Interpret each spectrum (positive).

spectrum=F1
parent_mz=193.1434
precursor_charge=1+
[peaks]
51.019 / 0.04, 53.944 / 0.04, 57.034 / 0.05 = C3H5O+, 59.050 / 1.00 = C3H7O+, 171.126 / 0.05
//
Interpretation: C9H21O4+; most likely C9H20O4 as [M+H]+. No structure assigned. Likely class: Organooxygen compounds. Confidence 0.98. Retention time: 728 s. Collision energy 35.
Candidates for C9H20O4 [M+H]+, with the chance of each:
2-[2-(2-hydroxypropoxy)propoxy]propan-1-ol, CC(O)COC(C)COC(C)CO 0.13
3-[3-(3-hydroxypropoxy)propoxy]propan-1-ol, OCCCOCCCOCCCO 0.08
none of these 0.79

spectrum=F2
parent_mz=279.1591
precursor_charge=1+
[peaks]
57.070 / 0.19 = C4H9+, 59.050 / 0.32 = C3H7O+, 60.053 / 0.06, 71.086 / 0.12 = C5H11+, 85.101 / 0.06 = C6H13+,
86.105 / 0.02, 103.076 / 0.19 = C5H11O2+, 104.079 / 0.05, 112.952 / 0.02, 121.029 / 0.04,
121.086 / 0.04, 122.090 / 0.02, 149.024 / 1.00 = C8H5O3+, 201.047 / 0.06, 219.058 / 0.06
//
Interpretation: The ion is C16H23O4+. Likely class: Benzene and substituted derivatives. Confidence 1.00. Retention time: 724 s. Collision energy 35.
Candidates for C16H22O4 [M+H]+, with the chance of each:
Octyl hydrogen phthalate, CCCCCCCCOC(=O)c1ccccc1C(=O)O 0.16
Diisobutyl phthalate, CC(C)COC(=O)c1ccccc1C(=O)OCC(C)C 0.06
Dibutyl phthalate, CCCCOC(=O)c1ccccc1C(=O)OCCCC 0.05
none of these 0.73

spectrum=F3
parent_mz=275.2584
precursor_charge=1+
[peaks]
57.070 / 0.30 = C4H9+, 59.050 / 1.00 = C3H7O+, 69.070 / 0.03, 71.086 / 0.61 = C5H11+, 83.086 / 0.03,
85.102 / 0.50 = C6H13+, 117.092 / 0.06 = C6H13O2+, 135.102 / 0.03
//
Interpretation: C16H35O3+; most likely C16H34O3 as [M+H]+. No structure assigned. Confidence 0.99. Retention time: 726 s. Collision energy 35.
Candidates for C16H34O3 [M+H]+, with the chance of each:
1-(1-decoxypropan-2-yloxy)propan-2-ol, CCCCCCCCCCOCC(C)OCC(C)O 0.11
CC(C)CCCC(C)CCOCC(C)OCC(C)O (in silico) 0.08
none of these 0.81

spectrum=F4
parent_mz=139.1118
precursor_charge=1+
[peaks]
69.034 / 1.00 = C4H5O+, 87.052 / 0.19, 97.065 / 0.26 = C6H9O+, 139.112 / 0.85 = C9H15O+ precursor
//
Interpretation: The ion is C9H15O+. Confidence 1.00. Retention time: 726 s. Collision energy 35.
Candidates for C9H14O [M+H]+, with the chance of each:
Isophorone, CC1=CC(=O)CC(C)(C)C1 0.37
1-ethoxy-3-methylidenehexa-1,5-diene, C=CCC(=C)C=COCC 0.04
6-methylideneoct-1-en-4-one, C=CCC(=O)CC(=C)CC 0.04
none of these 0.55

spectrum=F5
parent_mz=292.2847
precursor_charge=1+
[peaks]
57.034 / 0.02, 57.070 / 0.46 = C4H9+, 59.050 / 1.00 = C3H7O+, 71.086 / 0.49 = C5H11+, 83.086 / 0.02,
85.102 / 0.45 = C6H13+, 99.117 / 0.04, 117.092 / 0.16 = C6H13O2+, 135.102 / 0.05 = C6H15O3+, 160.902 / 0.02
//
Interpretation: C16H38NO3+; most likely C16H34O3 as [M+NH4]+. No structure assigned. Confidence 0.95. Retention time: 722 s. Collision energy 35.

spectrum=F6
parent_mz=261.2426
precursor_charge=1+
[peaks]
57.070 / 0.23 = C4H9+, 59.050 / 1.00 = C3H7O+, 68.093 / 0.03, 71.086 / 0.43 = C5H11+, 85.102 / 0.26 = C6H13+,
103.076 / 0.46 = C5H11O2+, 112.896 / 0.20, 121.086 / 0.04, 145.136 / 0.04, 160.902 / 0.05,
238.753 / 0.03
//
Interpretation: C15H33O3+; most likely C15H32O3 as [M+H]+. No structure assigned. Likely class: Organooxygen compounds. Confidence 0.97. Retention time: 727 s. Collision energy 35.
Candidates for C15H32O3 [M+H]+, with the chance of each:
1-[2-(2-methoxyethoxy)ethoxy]decane, CCCCCCCCCCOCCOCCOC 0.45
none of these 0.55

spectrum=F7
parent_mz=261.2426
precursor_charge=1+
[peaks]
57.070 / 0.42 = C4H9+, 59.050 / 1.00 = C3H7O+, 71.086 / 0.28 = C5H11+, 76.023 / 0.02, 76.085 / 0.02,
85.102 / 0.15 = C6H13+, 103.076 / 0.30 = C5H11O2+, 112.896 / 0.10, 139.885 / 0.02, 160.902 / 0.05,
239.239 / 0.03
//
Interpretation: C15H33O3+; most likely C15H32O3 as [M+H]+. No structure assigned. Likely class: Organooxygen compounds. Confidence 0.97. Retention time: 731 s. Collision energy 35.
Candidates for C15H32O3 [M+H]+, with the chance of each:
1-[2-(2-methoxyethoxy)ethoxy]decane, CCCCCCCCCCOCCOCCOC 0.45
none of these 0.55

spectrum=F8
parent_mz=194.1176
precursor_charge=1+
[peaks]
59.049 / 0.47 = C3H7O+, 93.948 / 0.17, 107.050 / 0.56 = C7H7O+, 132.108 / 0.18, 135.045 / 1.00 = C8H7O2+,
141.040 / 0.18, 194.118 / 0.61 = C11H16NO2+ precursor
//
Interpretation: The ion is C11H16NO2+. Confidence 1.00. Retention time: 729 s. Collision energy 35.
Candidates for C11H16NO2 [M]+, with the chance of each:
(4-carboxyphenyl)methyl-trimethylazanium, C[N+](C)(C)Cc1ccc(C(=O)O)cc1 0.33
none of these 0.67

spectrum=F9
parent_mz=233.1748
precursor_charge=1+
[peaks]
57.034 / 1.00 = C3H5O+, 59.049 / 0.23 = C3H7O+, 118.899 / 0.07, 146.818 / 0.08
//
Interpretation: The ion is C12H25O4+. Confidence 0.91. Retention time: 724 s. Collision energy 35.
Candidates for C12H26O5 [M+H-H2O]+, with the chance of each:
Tetrapropylene glycol, CC(O)COC(C)COC(C)COC(C)CO 0.15
none of these 0.85

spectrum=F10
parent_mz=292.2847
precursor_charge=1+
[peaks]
57.034 / 0.04, 57.070 / 0.41 = C4H9+, 59.050 / 1.00 = C3H7O+, 69.070 / 0.03, 71.086 / 0.48 = C5H11+,
83.086 / 0.03, 85.102 / 0.44 = C6H13+, 99.117 / 0.03, 117.092 / 0.13 = C6H13O2+, 135.102 / 0.06 = C6H15O3+,
141.164 / 0.02, 176.875 / 0.03
//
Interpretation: C16H38NO3+; most likely C16H34O3 as [M+NH4]+. No structure assigned. Confidence 0.95. Retention time: 728 s. Collision energy 35.

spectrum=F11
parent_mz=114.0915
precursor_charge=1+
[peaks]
50.925 / 0.01, 51.010 / 0.01, 55.018 / 0.01 = C3H3O+, 55.055 / 0.05 = C4H7+, 67.054 / 0.02 = C5H7+,
69.070 / 0.11 = C5H9+, 72.081 / 0.01 = C4H10N+, 79.055 / 0.13 = C6H7+, 96.081 / 0.07 = C6H10N+, 97.065 / 0.03 = C6H9O+,
114.092 / 1.00 = C6H12NO+ precursor
//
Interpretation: The ion is C6H12NO+. Confidence 1.00. Retention time: 728 s. Collision energy 35.

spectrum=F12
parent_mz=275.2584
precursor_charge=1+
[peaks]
57.070 / 0.33 = C4H9+, 59.050 / 1.00 = C3H7O+, 69.070 / 0.06 = C5H9+, 71.086 / 0.67 = C5H11+, 83.086 / 0.04,
85.102 / 0.53 = C6H13+, 117.091 / 0.05 = C6H13O2+
//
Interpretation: C16H35O3+; most likely C16H34O3 as [M+H]+. No structure assigned. Confidence 0.99. Retention time: 731 s. Collision energy 35.
Candidates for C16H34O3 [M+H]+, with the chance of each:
1-(1-decoxypropan-2-yloxy)propan-2-ol, CCCCCCCCCCOCC(C)OCC(C)O 0.11
CC(C)CCCC(C)CCOCC(C)OCC(C)O (in silico) 0.08
none of these 0.81

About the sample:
Source: Vibrio cholerae
Instrument: Thermo Fusion Orbitrap
Strain: N16961 background
Material: bacterial cells
Method: hilic pos
This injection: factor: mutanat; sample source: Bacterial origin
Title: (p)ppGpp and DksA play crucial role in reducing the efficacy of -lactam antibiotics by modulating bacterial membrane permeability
